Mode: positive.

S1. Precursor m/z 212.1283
212.128, 999 <precursor>
180.102, 175 <C10H14NO2+>
194.118, 156 <C11H16NO2+>
110.060, 96 <C6H8NO+>
107.086, 95 <C8H11+>
176.107, 92 <C11H14NO+>
161.096, 53
133.101, 39 <C10H13+>
148.112, 32 <C10H14N+>
138.091, 32 <C8H12NO+>
152.070, 30 <C8H10NO2+>
109.065, 29 <C7H9O+>
152.107, 29 <C9H14NO+>
194.081, 27
91.054, 26 <C7H7+>
135.081, 25 <C9H11O+>
85.065, 24 <C5H9O+>
150.092, 24 <C9H12NO+>
180.067, 23
81.070, 22 <C6H9+>
84.081, 22 <C5H10N+>
156.065, 22 <C7H10NO3+>
105.070, 21 <C8H9+>
83.049, 20 <C5H7O+>
177.115, 19
79.054, 18 <C6H7+>
95.049, 18 <C6H7O+>
93.070, 17 <C7H9+>
Composition C11H18NO3+; not identified further. Observed at 215 s.

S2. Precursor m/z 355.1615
338.135, 999 <C15H20N3O6+>
204.077, 183 <C10H10N3O2+>
178.098, 72 <C9H12N3O+>
294.145, 67 <C14H20N3O4+>
312.156, 62 <C14H22N3O5+>
Best ion formula, uncertain: C15H23N4O6+. Observed at 218 s.

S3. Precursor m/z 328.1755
224.092, 999 <C11H14NO4+>
296.149, 517 <C15H22NO5+>
178.086, 415 <C10H12NO2+>
94.065, 84 <C6H8N+>
164.071, 52 <C9H10NO2+>
206.081, 46
Best ion formula, uncertain: C16H26NO6+. Observed at 217 s.

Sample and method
Organism or sample type: Pseudo-nitzschia hasleana
Instrument: Q-Exactive
Preparation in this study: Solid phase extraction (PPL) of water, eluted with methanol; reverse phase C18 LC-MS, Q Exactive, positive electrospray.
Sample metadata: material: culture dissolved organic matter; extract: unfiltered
Dataset: Pseudonitzschia Metabolomes
Accession: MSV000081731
